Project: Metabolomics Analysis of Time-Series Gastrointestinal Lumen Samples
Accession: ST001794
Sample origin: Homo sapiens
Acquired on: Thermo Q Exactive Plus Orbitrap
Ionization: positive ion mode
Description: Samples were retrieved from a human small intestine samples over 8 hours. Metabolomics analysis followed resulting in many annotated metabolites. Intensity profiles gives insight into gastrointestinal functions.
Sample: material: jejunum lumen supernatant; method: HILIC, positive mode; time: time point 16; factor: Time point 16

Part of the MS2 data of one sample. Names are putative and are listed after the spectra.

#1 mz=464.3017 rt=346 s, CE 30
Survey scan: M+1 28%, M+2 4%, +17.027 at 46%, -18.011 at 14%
76.0395 <118> [C2H6NO2+]; 95.0859 <62>; 121.1017 <57>; 126.0224 <137>; 147.1171 <48> [C11H15+]; 158.0816 <71> [C7H12NO3+]; 161.1331 <53> [C12H17+]; 197.1329 <52> [C15H17+]; 199.1486 <97> [C15H19+]; 201.1641 <71> [C15H21+]; 208.0645 <57>; 209.1330 <133> [C16H17+]; 211.1487 <59> [C16H19+]; 215.1801 <56> [C16H23+]; 225.1648 <60> [C17H21+]; 227.1436 <243> [C16H19O+]; 235.1491 <130> [C18H19+]; 243.1391 <94>; 253.1596 <169> [C18H21O+]; 307.2426 <140> [C23H31+]; 317.2274 <364> [C24H29+]; 335.2379 <999> [C24H31O+]; 339.2688 <70>; 353.2484 <422> [C24H33O2+]; 371.2600 <109>; 410.2701 <395> [C26H36NO3+ (3 H2O lost)]; 428.2806 <485> [C26H38NO4+ (2 H2O lost)]; 446.2907 <398> [C26H40NO5+ (H2O lost)]
#2 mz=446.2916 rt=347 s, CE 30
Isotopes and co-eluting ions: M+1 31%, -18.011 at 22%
76.0394 <108> [C2H6NO2+]; 158.0817 <50> [C7H12NO3+]; 183.1170 <45> [C14H15+]; 199.1488 <93> [C15H19+]; 209.1331 <138> [C16H17+]; 223.1485 <46> [C17H19+]; 225.1644 <56> [C17H21+]; 227.1436 <254> [C16H19O+]; 235.1488 <139> [C18H19+]; 253.1594 <166> [C18H21O+]; 307.2434 <46> [C23H31+]; 317.2272 <384> [C24H29+]; 328.1902 <51>; 335.2377 <999> [C24H31O+]; 353.2483 <293> [C24H33O2+ (C2H7NO3 lost)]; 371.2589 <67> [C24H35O3+ (C2H5NO2 lost)]; 410.2697 <360> [C26H36NO3+ (2 H2O lost)]; 428.2803 <412> [C26H38NO4+ (H2O lost)]; 446.2903 <399> [C26H40NO5+ (precursor)]
#3 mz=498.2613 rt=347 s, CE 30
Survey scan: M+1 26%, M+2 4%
72.0809 <39> [C4H10N+]; 126.0219 <55>; 145.0287 <148> [C9H5O2+]; 177.0551 <906> [C10H9O3+]; 234.1130 <581> [C13H16NO3+]; 248.1282 <103> [C14H18NO3+]; 305.1882 <74>; 322.2135 <352> [C17H28N3O3+]; 480.2843 <62>; 481.2345 <191> [C27H33N2O6+ (NH3 lost)]; 498.2616 <999> [C27H36N3O6+ (precursor)]
#4 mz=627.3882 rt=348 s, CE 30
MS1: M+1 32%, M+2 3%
70.0653 <494> [C4H8N+]; 86.0966 <135> [C5H12N+]; 125.0713 <292> [C6H9N2O+]; 159.0920 <152> [C10H11N2+]; 199.1810 <65> [C11H23N2O+]; 229.1553 <100> [C11H21N2O3+]; 256.1451 <385> [C15H18N3O+]; 284.1402 <564> [C16H18N3O2+]; 287.1399 <234> [C16H19N2O3+]; 304.1666 <194> [C16H22N3O3+]; 401.2193 <999> [C21H29N4O4+]
#5 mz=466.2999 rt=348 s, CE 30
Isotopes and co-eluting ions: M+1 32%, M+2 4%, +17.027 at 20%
81.0701 <114> [C6H9+]; 95.0858 <116> [C7H11+]; 107.0858 <75> [C8H11+]; 109.1014 <89> [C8H13+]; 121.1015 <111> [C9H13+]; 126.0223 <841> [C2H8NO3S+]; 133.1016 <44> [C10H13+]; 135.1171 <154> [C10H15+]; 147.1171 <58> [C11H15+]; 149.1329 <146> [C11H17+]; 159.1173 <49> [C12H15+]; 161.1328 <58> [C12H17+]; 163.1485 <91> [C12H19+]; 175.1485 <43> [C13H19+]; 177.1279 <94> [C12H17O+]; 177.1641 <50> [C13H21+]; 189.1643 <63> [C14H21+]; 191.1435 <45> [C13H19O+]; 203.1799 <53> [C15H23+]; 208.0643 <114> [C7H14NO4S+]; 213.1642 <54> [C16H21+]; 217.1956 <44> [C16H25+]; 227.1801 <45> [C17H23+]; 276.1270 <47> [C12H22NO4S+]; 302.1428 <61> [C14H24NO4S+]; 323.2741 <260> [C24H35+]; 341.2847 <343> [C24H37O+]; 466.2996 <999> [C26H44NO4S+ (precursor)]
#6 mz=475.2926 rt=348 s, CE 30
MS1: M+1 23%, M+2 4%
70.0653 <565> [C4H8N+]; 72.0810 <99> [C4H10N+]; 120.0811 <168> [C8H10N+]; 219.1497 <106> [C13H19N2O+]; 229.1553 <999> [C11H21N2O3+]
#7 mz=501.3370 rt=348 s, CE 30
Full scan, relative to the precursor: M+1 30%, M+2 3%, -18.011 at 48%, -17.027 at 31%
126.0223 <351> [C2H8NO3S+]; 135.1172 <44> [C10H15+]; 208.0647 <40> [C7H14NO4S+]; 323.2743 <122> [C24H35+]; 341.2847 <165> [C24H37O+]; 466.2998 <999> [C26H44NO4S+ (H2O + NH3 lost)]
#8 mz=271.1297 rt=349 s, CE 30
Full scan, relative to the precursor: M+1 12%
61.0286 <23> [C2H5O2+]; 131.0610 <29> [C8H7N2+]; 133.0767 <25> [C8H9N2+]; 145.0762 <36> [C9H9N2+]; 147.0919 <55> [C9H11N2+]; 157.0762 <16> [C10H9N2+]; 159.0921 <23> [C10H11N2+]; 161.1081 <56> [C10H13N2+]; 163.0869 <27> [C9H11N2O+]; 169.0764 <23> [C11H9N2+]; 171.0919 <16> [C11H11N2+]; 175.0871 <157> [C10H11N2O+ (C2H8O4 lost)]; 177.1030 <16> [C10H13N2O+ (C2H6O4 lost)]; 187.0870 <64> [C11H11N2O+ (CH8O4 lost)]; 189.1027 <235> [C11H13N2O+ (CH6O4 lost)]; 191.0820 <19> [C10H11N2O2+ (C2H8O3 lost)]; 193.0974 <48> [C10H13N2O2+ (C2H6O3 lost)]; 199.0875 <22> [C12H11N2O+ (H8O4 lost)]; 205.0978 <52> [C11H13N2O2+ (CH6O3 lost)]; 207.1130 <54> [C11H15N2O2+ (CH2O2 + H2O lost)]; 217.0979 <299> [C12H13N2O2+ (3 H2O lost)]; 223.1084 <73> [C11H15N2O3+ (CH4O2 lost)]; 235.1083 <212> [C12H15N2O3+ (2 H2O lost)]; 253.1191 <370> [C12H17N2O4+ (H2O lost)]; 271.1297 <999> [C12H19N2O5+ (precursor)]
#9 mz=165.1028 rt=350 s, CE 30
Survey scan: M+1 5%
107.0604 <20> [C6H7N2+ (C3H6O lost)]; 120.0816 <5> [C8H10N+ (CH3NO lost)]; 121.0890 <89> [C8H11N+•]; 124.0873 <6>; 137.0963 <12>; 148.0756 <14> [C9H10NO+ (NH3 lost)]; 148.0873 <37>; 165.1029 <999> [C9H13N2O+ (precursor)]
#10 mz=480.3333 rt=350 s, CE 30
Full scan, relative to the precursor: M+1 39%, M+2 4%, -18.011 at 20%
60.0447 <87>; 62.0604 <75>; 104.1072 <255>; 106.0502 <444> [C3H8NO3+]; 107.0855 <52> [C8H11+]; 135.1171 <63> [C10H15+]; 184.0745 <118>; 215.1800 <68> [C16H23+]; 229.1591 <60> [C16H21O+]; 321.2570 <182>; 339.2867 <264>; 444.3121 <999> [C27H42NO4+ (2 H2O lost)]; 462.3205 <99>
#11 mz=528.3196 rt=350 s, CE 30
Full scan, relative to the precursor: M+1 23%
70.0654 <699> [C4H8N+]; 86.0966 <129> [C5H12N+]; 151.0759 <47> [C9H11O2+]; 188.0708 <68> [C11H10NO2+]; 199.1809 <53> [C11H23N2O+]; 205.0977 <100> [C11H13N2O2+]; 302.1508 <999> [C16H20N3O3+]; 412.3237 <46>; 510.2885 <51>
#12 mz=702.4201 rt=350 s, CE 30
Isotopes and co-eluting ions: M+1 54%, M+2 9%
70.0653 <999> [C4H8N+]; 86.0966 <80> [C5H12N+]; 120.0811 <110> [C8H10N+]; 127.0869 <104> [C6H11N2O+]; 155.0819 <204> [C7H11N2O2+]; 177.1028 <74> [C10H13N2O+]; 183.1497 <430> [C10H19N2O+]; 205.0980 <67> [C11H13N2O2+]; 209.1295 <44> [C11H17N2O2+]; 211.1447 <130> [C11H19N2O2+]; 240.1715 <78> [C12H22N3O2+]; 254.1507 <194> [C12H20N3O3+]; 259.1451 <44> [C15H19N2O2+]; 268.1664 <229> [C13H22N3O3+]; 325.1884 <72> [C15H25N4O4+]; 339.2405 <167> [C17H31N4O3+]; 367.2350 <74> [C18H31N4O4+]; 387.2404 <79> [C21H31N4O3+]; 396.2616 <105> [C19H34N5O4+]; 415.2350 <53> [C22H31N4O4+]; 424.2559 <135> [C20H34N5O5+]; 444.2605 <59>; 472.2566 <52> [C24H34N5O5+]; 543.3300 <83> [C28H43N6O5+]; 546.3305 <226> [C28H44N5O6+]; 571.3256 <245> [C29H43N6O6+]; 603.3501 <44> [C30H47N6O7+ (C5H9NO lost)]; 702.4197 <503> [C35H56N7O8+ (precursor)]
#13 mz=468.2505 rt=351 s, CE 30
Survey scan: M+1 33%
52.0257 <30>; 72.0809 <45> [C4H10N+]; 145.0286 <86> [C9H5O2+]; 147.0444 <325> [C9H7O2+]; 177.0551 <529> [C10H9O3+]; 204.1025 <688> [C12H14NO2+]; 234.1127 <65> [C13H16NO3+]; 248.1288 <123> [C14H18NO3+]; 275.1767 <51> [C16H23N2O2+]; 292.2027 <158> [C16H26N3O2+]; 305.1866 <28> [C17H25N2O3+]; 322.2131 <231> [C17H28N3O3+]; 327.2880 <79>; 344.1739 <75> [C19H24N2O4+•]; 451.2240 <243> [C26H31N2O5+ (NH3 lost)]; 468.2500 <999> [C26H34N3O5+ (precursor)]
#14 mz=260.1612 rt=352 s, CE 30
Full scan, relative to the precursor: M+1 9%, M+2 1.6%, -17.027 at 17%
72.0810 <247> [C4H10N+]; 83.0606 <280> [C4H7N2+]; 84.0446 <211> [C4H6NO+]; 101.0712 <50> [C4H9N2O+]; 132.1023 <287> [C6H14NO2+]; 182.1294 <200> [C9H16N3O+ (C2H6O3 lost)]; 183.1134 <683> [C9H15N2O2+ (C2H7NO2 lost)]; 211.1079 <125> [C10H15N2O3+ (CH7NO lost)]; 242.1506 <999> [C11H20N3O3+ (H2O lost)]; 243.1346 <430> [C11H19N2O4+ (NH3 lost)]
#15 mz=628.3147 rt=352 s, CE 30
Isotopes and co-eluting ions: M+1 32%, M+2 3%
86.0966 <257> [C5H12N+]; 120.0810 <237> [C8H10N+]; 130.0654 <145> [C9H8N+]; 132.0812 <85> [C9H10N+]; 136.0763 <62> [C8H10NO+]; 144.0811 <145> [C10H10N+]; 159.0921 <999> [C10H11N2+]; 170.0601 <67> [C11H8NO+]; 233.1656 <227> [C14H21N2O+]; 261.1609 <118> [C15H21N2O2+]; 351.1348 <574> [C20H19N2O4+]; 368.1612 <403> [C20H22N3O4+]; 402.2211 <45>; 447.2413 <70>
#16 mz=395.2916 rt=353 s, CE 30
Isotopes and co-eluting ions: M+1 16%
57.0704 <43> [C4H9+]; 59.0605 <59> [C2H7N2+]; 70.0653 <903> [C4H8N+]; 72.0808 <84> [C4H10N+]; 81.0697 <53> [C6H9+]; 84.8901 <43>; 87.0920 <525> [C4H11N2+]; 88.0756 <70> [C4H10NO+]; 91.8962 <48>; 245.1907 <62> [C17H25O+]; 304.1868 <185>; 330.2424 <265>; 359.2695 <572> [C22H35N2O2+ (2 H2O lost)]; 360.2527 <90>; 377.2806 <999> [C22H37N2O3+ (H2O lost)]; 395.2907 <528> [C22H39N2O4+ (precursor)]
#17 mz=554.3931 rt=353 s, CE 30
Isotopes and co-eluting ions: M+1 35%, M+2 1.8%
70.0653 <445> [C4H8N+]; 72.0810 <62> [C4H10N+]; 86.0966 <234> [C5H12N+]; 199.1810 <275> [C11H23N2O+]; 227.1761 <290> [C12H23N2O2+]; 229.1554 <999> [C11H21N2O3+]; 326.2454 <54> [C17H32N3O3+]; 328.2242 <89> [C16H30N3O4+]
#18 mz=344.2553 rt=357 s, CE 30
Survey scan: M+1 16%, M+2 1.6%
86.0966 <999> [C5H12N+]; 199.1810 <454> [C11H23N2O+]; 227.1760 <270> [C12H23N2O2+]; 231.1711 <143> [C11H23N2O3+]
#19 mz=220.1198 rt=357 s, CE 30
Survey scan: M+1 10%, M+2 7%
55.0276 <10>; 55.0310 <7>; 136.0622 <16> [C5H6N5+ (C5H8O lost)]; 148.0620 <115> [C6H6N5+ (C4H8O lost)]; 202.1091 <12> [C10H12N5+ (H2O lost)]; 220.1198 <999> [C10H14N5O+ (precursor)]
#20 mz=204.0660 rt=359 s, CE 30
81.0337 <999> [C5H5O+]; 126.0553 <48>; 138.0556 <67> [C7H8NO2+ (C4H2O lost)]
#21 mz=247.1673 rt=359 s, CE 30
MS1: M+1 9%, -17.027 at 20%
121.1016 <45>; 124.0872 <999> [C6H10N3+]; 247.1689 <45> [C12H19N6+ (precursor)]
#22 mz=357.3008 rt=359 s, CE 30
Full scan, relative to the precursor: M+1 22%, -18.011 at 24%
55.0547 <187> [C4H7+]; 57.0338 <74> [C3H5O+]; 57.0702 <289> [C4H9+]; 67.0544 <329> [C5H7+]; 69.0701 <477> [C5H9+]; 71.0855 <223> [C5H11+]; 81.0701 <523> [C6H9+]; 83.0857 <544> [C6H11+]; 93.0700 <200> [C7H9+]; 95.0857 <586> [C7H11+]; 97.0650 <193> [C6H9O+]; 97.1015 <444> [C7H13+]; 107.0857 <288> [C8H11+]; 109.1016 <404> [C8H13+]; 111.1168 <188> [C8H15+]; 121.1014 <760> [C9H13+]; 123.1169 <178> [C9H15+]; 135.1172 <647> [C10H15+]; 149.1329 <352> [C11H17+]; 151.1483 <133> [C11H19+]; 163.1487 <185> [C12H19+]; 177.1644 <136> [C13H21+]; 196.9039 <232>; 247.2427 <920> [C18H31+]; 265.2535 <999> [C18H33O+ (C3H8O3 lost)]; 304.1860 <75>; 339.2902 <840> [C21H39O3+ (H2O lost)]; 357.2989 <80> [C21H41O4+ (precursor)]

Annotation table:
1 (464.3017): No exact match. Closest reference: glycocholic acid, CC(CCC(=O)NCC(=O)O)C1CCC2C3C(O)CC4CC(O)CCC4(C)C3CC(O)C12C ([M+H]+ 466.3163), shifted by -2.0157 (-H2). Formula C26H41NO6, [M+H]+. The scaffold is a hypothesis.
2 (446.2916): Composition C26H40NO5+; not identified further. Class: Steroids and steroid derivatives.
3 (498.2613): Composition C27H36N3O6+; not identified further. Class: Phenols.
4 (627.3882): Likely formula C33H50N6O6 ([M+H]+, ion C33H51N6O6+). Class: Polypeptides.
Ranked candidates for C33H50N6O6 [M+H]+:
- CCC(C)C(N)C(=O)NC(C(=O)N1CCCC1C(=O)NC(Cc1c[nH]c2ccccc12)C(=O)NC(C(=O)O)C(C)C)C(C)CC (in silico): 0.08
- CCC(C)C(NC(=O)C(N)CC(C)C)C(=O)N1CCCC1C(=O)NC(Cc1c[nH]c2ccccc12)C(=O)NC(C(=O)O)C(C)C (in silico): 0.07
- something else: 0.85
5 (466.2999): Composition C26H44NO4S+; not identified further. Class: Steroids and steroid derivatives.
6 (475.2926): Composition C25H39N4O5+; not identified further. Class: Polypeptides.
7 (501.3370): [M+NH4]+ of C26H45NO5S: Taurolithocholic acid, CC(CCC(=O)NCCS(=O)(=O)O)C1CCC2C3CCC4CC(O)CCC4(C)C3CCC12C, or an isomer much like it. Class: Steroids and steroid derivatives.
Ranked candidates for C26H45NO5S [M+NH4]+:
- Taurolithocholic acid, CC(CCC(=O)NCCS(=O)(=O)O)C1CCC2C3CCC4CC(O)CCC4(C)C3CCC12C: 0.36
- something else: 0.64
8 (271.1297): Likely formula C12H18N2O5 ([M+H]+, ion C12H19N2O5+). Class: Diazines. Confidence 0.99.
Ranked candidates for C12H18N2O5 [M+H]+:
- OCC(O)C=Cc1cnc(CC(O)C(O)CO)cn1: 0.27
- something else: 0.73
9 (165.1028): Composition C9H13N2O+; not identified further. Confidence 0.99.
10 (480.3333): [M+H]+ of C27H45NO6. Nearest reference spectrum Ser-DCA, CC(CCC(=O)NC(CO)C(=O)O)C1CCC2C3CCC4CC(O)CCC4(C)C3CC(O)C12C; the fit is partial, so an isomer is as likely. The isomer Ser-CDCA (CC(CCC(=O)NC(CO)C(=O)O)C1CCC2C3C(O)CC4CC(O)CCC4(C)C3CCC12C) fits about as well.
11 (528.3196): Likely formula C28H41N5O5 ([M+H]+, ion C28H42N5O5+). Confidence 0.99.
Ranked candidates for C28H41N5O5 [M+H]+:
- CCC(C)C(NC(=O)C(N)CC(C)C)C(=O)N1CCCC1C(=O)NC(Cc1c[nH]c2ccccc12)C(=O)O (in silico): 0.07
- CCC(C)C(N)C(=O)NC(C(=O)N1CCCC1C(=O)NC(Cc1c[nH]c2ccccc12)C(=O)O)C(C)CC (in silico): 0.04
- something else: 0.89
12 (702.4201): Likely formula C35H55N7O8 ([M+H]+, ion C35H56N7O8+). Class: Polypeptides. Confidence 0.97.
13 (468.2505): Composition C26H34N3O5+; not identified further. Class: Cinnamic acids and derivatives. Confidence 1.00.
14 (260.1612): Likely formula C11H21N3O4 ([M+H]+, ion C11H22N3O4+). Class: Carboxylic acids and derivatives.
Ranked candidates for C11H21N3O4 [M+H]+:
- COC(=O)C(NC(=O)C(N)CCC(N)=O)C(C)C (in silico): 0.12
- something else: 0.88
15 (628.3147): Likely formula C35H41N5O6 ([M+H]+, ion C35H42N5O6+). Class: Polypeptides. Confidence 1.00.
Ranked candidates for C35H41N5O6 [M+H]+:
- CCC(C)C(NC(=O)C(N)Cc1ccccc1)C(=O)NC(Cc1c[nH]c2ccccc12)C(=O)NC(Cc1ccc(O)cc1)C(=O)O (in silico): 0.09
- CC(C)CC(NC(=O)C(N)Cc1ccccc1)C(=O)NC(Cc1c[nH]c2ccccc12)C(=O)NC(Cc1ccc(O)cc1)C(=O)O (in silico): 0.04
- something else: 0.87
16 (395.2916): Likely formula C22H38N2O4 ([M+H]+, ion C22H39N2O4+). Confidence 0.80.
17 (554.3931): Likely formula C28H51N5O6 ([M+H]+, ion C28H52N5O6+). Class: Polypeptides.
18 (344.2553): Composition C17H34N3O4+; not identified further. Confidence 1.00.
19 (220.1198): Composition C10H14N5O+; not identified further. Class: Imidazopyrimidines. Confidence 1.00.
20 (204.0660): Precursor ion composition C11H10NO3+; no structure assigned.
21 (247.1673): Composition C12H19N6+; not identified further.
22 (357.3008): [M+H]+ of MG 18:1, C21H40O4; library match, given at the level the spectrum supports. Compound class: monoacylglycerol.
